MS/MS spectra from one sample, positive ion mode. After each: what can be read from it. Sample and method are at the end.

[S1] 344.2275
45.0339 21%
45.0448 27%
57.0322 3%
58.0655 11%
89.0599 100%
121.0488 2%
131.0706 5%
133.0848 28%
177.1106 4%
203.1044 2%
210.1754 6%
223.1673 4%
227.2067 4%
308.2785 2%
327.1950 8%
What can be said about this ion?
heptaethylene glycol, OCCOCCOCCOCCOCCOCCOCCO; C14H30O8, [M+NH4]+. No standard was run. (p = 0.94).
Peak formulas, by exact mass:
m/z 45.0339 C2H5O+
m/z 89.0599 C4H9O2+
m/z 131.0706 C6H11O3+
m/z 133.0848 C6H13O3+
Structure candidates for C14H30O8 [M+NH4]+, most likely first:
heptaethylene glycol, OCCOCCOCCOCCOCCOCCOCCO 0.94
other 0.06

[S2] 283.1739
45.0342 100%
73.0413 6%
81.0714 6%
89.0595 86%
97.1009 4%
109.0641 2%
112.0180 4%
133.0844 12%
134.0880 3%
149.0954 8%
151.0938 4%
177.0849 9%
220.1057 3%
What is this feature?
Hexaethylene glycol, OCCOCCOCCOCCOCCOCCO; C12H26O7, [M+H]+. No standard was run. Class: Organooxygen compounds. (p = 0.95).
Peak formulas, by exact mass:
m/z 45.0342 C2H5O+
m/z 89.0595 C4H9O2+
m/z 149.0954 C10H13O+
Structure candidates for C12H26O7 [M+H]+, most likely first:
Hexaethylene glycol, OCCOCCOCCOCCOCCOCCO 0.95
other 0.05

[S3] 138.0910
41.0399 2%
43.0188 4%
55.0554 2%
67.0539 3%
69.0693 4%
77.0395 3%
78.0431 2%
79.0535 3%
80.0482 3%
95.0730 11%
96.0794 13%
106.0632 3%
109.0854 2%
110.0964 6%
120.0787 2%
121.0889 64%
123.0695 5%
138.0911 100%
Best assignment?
The ion is C8H12NO+. (p = 0.99).
Peak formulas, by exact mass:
m/z 43.0188 C2H3O+
m/z 67.0539 C5H7+
m/z 69.0693 C5H9+
m/z 77.0395 C6H5+
m/z 79.0535 C6H7+
m/z 110.0964 C7H12N+
m/z 121.0889 C8H11N+•
m/z 138.0911 C8H12NO+ precursor
Structure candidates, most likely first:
2,4,6-Trimethylpyridine 1-oxide, Cc1cc(C)[n+]([O-])c(C)c1 as [M+H]+ 0.17
1-hydroxy-3,4,5-trimethylpyridin-1-ium, Cc1c[n+](O)cc(C)c1C as [M]+ 0.09
1-hydroxy-2,3,4-trimethylpyridin-1-ium, Cc1cc[n+](O)c(C)c1C as [M]+ 0.09
1-hydroxy-2,3,6-trimethylpyridin-1-ium, Cc1ccc(C)[n+](O)c1C as [M]+ 0.08
2,4,5-trimethyl-1-oxidopyridin-1-ium, Cc1cc(C)[n+]([O-])cc1C as [M+H]+ 0.04
other 0.53

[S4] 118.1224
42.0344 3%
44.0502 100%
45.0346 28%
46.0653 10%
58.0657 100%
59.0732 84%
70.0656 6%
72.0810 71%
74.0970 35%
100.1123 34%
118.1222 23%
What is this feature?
Tentative: N,N-Diethylethanolamine (C6H15NO, [M+H]+), CCN(CC)CCO, or a close isomer.
Peak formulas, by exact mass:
m/z 44.0502 C2H6N+
m/z 46.0653 C2H8N+
m/z 58.0657 C3H8N+
m/z 70.0656 C4H8N+
m/z 72.0810 C4H10N+
m/z 74.0970 C4H12N+
m/z 100.1123 C6H14N+
m/z 118.1222 C6H16NO+ precursor

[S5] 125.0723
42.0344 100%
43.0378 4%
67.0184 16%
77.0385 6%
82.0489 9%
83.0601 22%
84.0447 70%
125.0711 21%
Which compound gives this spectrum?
The ion is C6H9N2O+. (p = 0.91).
Peak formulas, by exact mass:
m/z 42.0344 C2H4N+
m/z 67.0184 C4H3O+
m/z 83.0601 C4H7N2+
m/z 84.0447 C4H6NO+
m/z 125.0711 C6H9N2O+ precursor

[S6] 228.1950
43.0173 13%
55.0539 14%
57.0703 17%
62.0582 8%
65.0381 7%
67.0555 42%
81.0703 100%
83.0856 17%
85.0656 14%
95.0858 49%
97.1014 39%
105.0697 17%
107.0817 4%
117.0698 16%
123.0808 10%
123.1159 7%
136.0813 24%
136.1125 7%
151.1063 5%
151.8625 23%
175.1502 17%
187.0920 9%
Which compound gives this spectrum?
The ion is C13H26NO2+. (p = 0.97).
Peak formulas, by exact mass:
m/z 43.0173 C2H3O+
m/z 55.0539 C4H7+
m/z 57.0703 C4H9+
m/z 65.0381 C5H5+
m/z 81.0703 C6H9+
m/z 83.0856 C6H11+
m/z 85.0656 C5H9O+
m/z 95.0858 C7H11+
m/z 97.1014 C7H13+
m/z 105.0697 C8H9+
m/z 117.0698 C9H9+
m/z 123.0808 C8H11O+
m/z 123.1159 C9H15+

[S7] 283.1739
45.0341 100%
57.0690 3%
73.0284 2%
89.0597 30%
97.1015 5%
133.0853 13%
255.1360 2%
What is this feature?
Hexaethylene glycol, OCCOCCOCCOCCOCCOCCO; C12H26O7, [M+H]+. No standard was run. Class: Organooxygen compounds. (p = 0.95).
Peak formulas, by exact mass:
m/z 45.0341 C2H5O+
m/z 89.0597 C4H9O2+
m/z 97.1015 C7H13+
m/z 133.0853 C6H13O3+
Structure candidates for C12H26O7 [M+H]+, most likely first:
Hexaethylene glycol, OCCOCCOCCOCCOCCOCCO 0.95
other 0.05

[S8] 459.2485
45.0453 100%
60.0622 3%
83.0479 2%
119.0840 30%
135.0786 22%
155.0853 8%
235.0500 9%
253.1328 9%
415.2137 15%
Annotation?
Not annotated.

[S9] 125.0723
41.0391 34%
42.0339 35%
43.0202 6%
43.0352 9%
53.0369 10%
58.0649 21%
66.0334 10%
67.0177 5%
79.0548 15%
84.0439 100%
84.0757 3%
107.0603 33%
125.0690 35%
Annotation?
The ion is C6H9N2O+. (p = 0.92).
Peak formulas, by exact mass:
m/z 41.0391 C3H5+
m/z 42.0339 C2H4N+
m/z 58.0649 C3H8N+
m/z 66.0334 C4H4N+
m/z 67.0177 C4H3O+
m/z 84.0439 C4H6NO+
m/z 107.0603 C6H7N2+

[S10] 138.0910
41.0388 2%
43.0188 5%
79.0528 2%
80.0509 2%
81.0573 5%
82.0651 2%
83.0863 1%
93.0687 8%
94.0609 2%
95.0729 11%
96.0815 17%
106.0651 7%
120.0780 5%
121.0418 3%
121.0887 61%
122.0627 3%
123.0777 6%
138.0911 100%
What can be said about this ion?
Ion C8H12NO+, likely [M+H]+ of C8H11NO; structure open. (p = 0.72).
Peak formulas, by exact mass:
m/z 43.0188 C2H3O+
m/z 96.0815 C6H10N+
m/z 106.0651 C7H8N+
m/z 121.0887 C8H11N+•
m/z 138.0911 C8H12NO+ precursor
Structure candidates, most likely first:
2,4,6-Trimethylpyridine 1-oxide, Cc1cc(C)[n+]([O-])c(C)c1 as [M+H]+ 0.25
1-hydroxy-2,4,5-trimethylpyridin-1-ium, Cc1cc(C)[n+](O)cc1C as [M]+ 0.13
1-hydroxy-2,3,6-trimethylpyridin-1-ium, Cc1ccc(C)[n+](O)c1C as [M]+ 0.09
1-hydroxy-2,3,4-trimethylpyridin-1-ium, Cc1cc[n+](O)c(C)c1C as [M]+ 0.07
2,3,5-trimethyl-1-oxidopyridin-1-ium, Cc1cc(C)c(C)[n+]([O-])c1 as [M+H]+ 0.04
other 0.42

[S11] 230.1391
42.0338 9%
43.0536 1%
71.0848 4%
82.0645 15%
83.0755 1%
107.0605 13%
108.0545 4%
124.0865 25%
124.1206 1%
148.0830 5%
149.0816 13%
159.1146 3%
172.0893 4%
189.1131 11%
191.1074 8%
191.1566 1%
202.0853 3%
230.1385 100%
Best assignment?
The ion is C12H16N5+. (p = 0.94).
Peak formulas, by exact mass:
m/z 42.0338 C2H4N+
m/z 43.0536 C3H7+
m/z 71.0848 C5H11+
m/z 82.0645 C5H8N+
m/z 107.0605 C6H7N2+
m/z 108.0545 C5H6N3+
m/z 124.0865 C6H10N3+
m/z 149.0816 C7H9N4+
m/z 189.1131 C10H13N4+
m/z 230.1385 C12H16N5+ precursor

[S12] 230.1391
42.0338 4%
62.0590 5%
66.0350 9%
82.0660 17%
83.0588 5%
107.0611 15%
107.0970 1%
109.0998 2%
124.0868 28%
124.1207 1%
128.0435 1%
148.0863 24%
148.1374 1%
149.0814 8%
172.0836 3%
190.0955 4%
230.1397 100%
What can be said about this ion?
The ion is C12H16N5+. Class: Diazines. (p = 0.94).
Peak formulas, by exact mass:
m/z 42.0338 C2H4N+
m/z 82.0660 C5H8N+
m/z 107.0611 C6H7N2+
m/z 124.0868 C6H10N3+
m/z 148.0863 C8H10N3+
m/z 149.0814 C7H9N4+
m/z 230.1397 C12H16N5+ precursor

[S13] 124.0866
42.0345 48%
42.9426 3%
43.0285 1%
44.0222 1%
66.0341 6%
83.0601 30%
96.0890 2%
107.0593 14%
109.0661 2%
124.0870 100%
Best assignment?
The ion is C6H10N3+. (p = 1.00).
Peak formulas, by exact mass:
m/z 42.0345 C2H4N+
m/z 66.0341 C4H4N+
m/z 83.0601 C4H7N2+
m/z 107.0593 C6H7N2+
m/z 124.0870 C6H10N3+ precursor

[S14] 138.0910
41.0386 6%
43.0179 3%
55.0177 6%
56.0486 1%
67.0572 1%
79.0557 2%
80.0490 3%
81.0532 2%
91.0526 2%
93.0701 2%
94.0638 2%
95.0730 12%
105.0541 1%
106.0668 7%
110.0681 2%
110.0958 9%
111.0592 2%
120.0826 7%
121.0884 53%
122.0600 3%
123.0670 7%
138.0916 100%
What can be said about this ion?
Ion C8H12NO+, likely [M+H]+ of C8H11NO; structure open. (p = 0.72).
Peak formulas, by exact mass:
m/z 41.0386 C3H5+
m/z 43.0179 C2H3O+
m/z 55.0177 C3H3O+
m/z 80.0490 C5H6N+
m/z 110.0958 C7H12N+
m/z 121.0884 C8H11N+•
m/z 122.0600 C7H8NO+
m/z 123.0670 C7H9NO+•
m/z 138.0916 C8H12NO+ precursor
Structure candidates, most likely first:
2,4,6-Trimethylpyridine 1-oxide, Cc1cc(C)[n+]([O-])c(C)c1 as [M+H]+ 0.25
1-hydroxy-2,4,5-trimethylpyridin-1-ium, Cc1cc(C)[n+](O)cc1C as [M]+ 0.13
1-hydroxy-2,3,6-trimethylpyridin-1-ium, Cc1ccc(C)[n+](O)c1C as [M]+ 0.09
1-hydroxy-2,3,4-trimethylpyridin-1-ium, Cc1cc[n+](O)c(C)c1C as [M]+ 0.07
2,3,5-trimethyl-1-oxidopyridin-1-ium, Cc1cc(C)c(C)[n+]([O-])c1 as [M+H]+ 0.04
other 0.42

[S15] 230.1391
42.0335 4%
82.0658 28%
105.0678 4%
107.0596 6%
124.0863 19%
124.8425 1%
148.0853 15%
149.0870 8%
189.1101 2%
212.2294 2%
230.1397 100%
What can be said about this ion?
The ion is C12H16N5+. (p = 0.94).
Peak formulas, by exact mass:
m/z 42.0335 C2H4N+
m/z 82.0658 C5H8N+
m/z 107.0596 C6H7N2+
m/z 124.0863 C6H10N3+
m/z 230.1397 C12H16N5+ precursor

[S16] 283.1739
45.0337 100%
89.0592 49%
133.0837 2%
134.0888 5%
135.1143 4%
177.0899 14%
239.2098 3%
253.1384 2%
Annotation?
Hexaethylene glycol, OCCOCCOCCOCCOCCOCCO; C12H26O7, [M+H]+. No standard was run. Class: Organooxygen compounds. (p = 0.96).
Peak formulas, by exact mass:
m/z 45.0337 C2H5O+
m/z 89.0592 C4H9O2+
Structure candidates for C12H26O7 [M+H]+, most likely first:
Hexaethylene glycol, OCCOCCOCCOCCOCCOCCO 0.96
other 0.04

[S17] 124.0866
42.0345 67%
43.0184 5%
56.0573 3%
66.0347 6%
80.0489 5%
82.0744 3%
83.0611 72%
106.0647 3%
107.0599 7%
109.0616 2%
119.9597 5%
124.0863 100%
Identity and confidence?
The ion is C6H10N3+. (p = 1.00).
Peak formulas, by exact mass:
m/z 42.0345 C2H4N+
m/z 66.0347 C4H4N+
m/z 80.0489 C5H6N+
m/z 83.0611 C4H7N2+
m/z 107.0599 C6H7N2+
m/z 124.0863 C6H10N3+ precursor

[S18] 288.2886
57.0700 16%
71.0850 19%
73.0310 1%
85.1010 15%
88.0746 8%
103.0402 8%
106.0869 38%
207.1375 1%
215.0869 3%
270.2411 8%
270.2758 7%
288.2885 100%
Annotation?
The ion is C17H38NO2+. (p = 1.00).
Peak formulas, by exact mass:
m/z 57.0700 C4H9+
m/z 71.0850 C5H11+
m/z 85.1010 C6H13+
m/z 288.2885 C17H38NO2+ precursor

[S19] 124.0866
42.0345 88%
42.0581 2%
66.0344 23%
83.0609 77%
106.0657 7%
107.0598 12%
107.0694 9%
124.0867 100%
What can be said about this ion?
The ion is C6H10N3+. (p = 1.00).
Peak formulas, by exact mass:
m/z 42.0345 C2H4N+
m/z 66.0344 C4H4N+
m/z 83.0609 C4H7N2+
m/z 107.0598 C6H7N2+
m/z 124.0867 C6H10N3+ precursor

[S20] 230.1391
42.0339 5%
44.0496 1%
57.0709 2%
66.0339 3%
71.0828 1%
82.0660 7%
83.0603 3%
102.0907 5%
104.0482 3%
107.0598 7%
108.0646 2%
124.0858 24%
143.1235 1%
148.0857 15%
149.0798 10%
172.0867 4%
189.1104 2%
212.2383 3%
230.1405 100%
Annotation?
The ion is C12H16N5+. (p = 1.00).
Peak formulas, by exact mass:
m/z 42.0339 C2H4N+
m/z 66.0339 C4H4N+
m/z 82.0660 C5H8N+
m/z 83.0603 C4H7N2+
m/z 107.0598 C6H7N2+
m/z 124.0858 C6H10N3+
m/z 172.0867 C10H10N3+
m/z 230.1405 C12H16N5+ precursor

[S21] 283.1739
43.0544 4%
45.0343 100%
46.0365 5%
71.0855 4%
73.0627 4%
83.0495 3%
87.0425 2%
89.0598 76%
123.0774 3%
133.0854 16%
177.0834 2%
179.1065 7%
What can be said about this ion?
Hexaethylene glycol, OCCOCCOCCOCCOCCOCCO; C12H26O7, [M+H]+. No standard was run. (p = 0.95).
Peak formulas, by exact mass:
m/z 45.0343 C2H5O+
m/z 89.0598 C4H9O2+
m/z 133.0854 C6H13O3+
m/z 179.1065 C11H15O2+
Structure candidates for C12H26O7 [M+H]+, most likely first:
Hexaethylene glycol, OCCOCCOCCOCCOCCOCCO 0.95
other 0.05

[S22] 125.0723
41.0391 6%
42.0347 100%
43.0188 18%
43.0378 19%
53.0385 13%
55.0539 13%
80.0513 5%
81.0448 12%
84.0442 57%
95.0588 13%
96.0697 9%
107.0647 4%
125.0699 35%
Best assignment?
The ion is C6H9N2O+. (p = 0.91).
Peak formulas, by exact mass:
m/z 41.0391 C3H5+
m/z 42.0347 C2H4N+
m/z 43.0188 C2H3O+
m/z 53.0385 C4H5+
m/z 55.0539 C4H7+
m/z 81.0448 C4H5N2+
m/z 84.0442 C4H6NO+
m/z 125.0699 C6H9N2O+ precursor

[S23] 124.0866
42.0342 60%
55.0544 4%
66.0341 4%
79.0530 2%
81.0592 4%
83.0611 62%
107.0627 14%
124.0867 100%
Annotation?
The ion is C6H10N3+. (p = 1.00).
Peak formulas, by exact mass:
m/z 42.0342 C2H4N+
m/z 55.0544 C4H7+
m/z 66.0341 C4H4N+
m/z 83.0611 C4H7N2+
m/z 124.0867 C6H10N3+ precursor

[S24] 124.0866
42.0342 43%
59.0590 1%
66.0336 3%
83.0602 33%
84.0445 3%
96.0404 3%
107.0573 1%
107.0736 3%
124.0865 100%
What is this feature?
The ion is C6H10N3+. (p = 0.98).
Peak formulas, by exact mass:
m/z 42.0342 C2H4N+
m/z 66.0336 C4H4N+
m/z 83.0602 C4H7N2+
m/z 124.0865 C6H10N3+ precursor

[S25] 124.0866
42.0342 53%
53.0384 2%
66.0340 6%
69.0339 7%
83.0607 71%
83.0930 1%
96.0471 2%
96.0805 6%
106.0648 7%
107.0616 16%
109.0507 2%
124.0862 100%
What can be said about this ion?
The ion is C6H10N3+. (p = 1.00).
Peak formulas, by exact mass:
m/z 42.0342 C2H4N+
m/z 66.0340 C4H4N+
m/z 83.0607 C4H7N2+
m/z 124.0862 C6H10N3+ precursor

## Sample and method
Organism: Homo sapiens
Instrument: 6545 Q-TOF LC/MS
Title: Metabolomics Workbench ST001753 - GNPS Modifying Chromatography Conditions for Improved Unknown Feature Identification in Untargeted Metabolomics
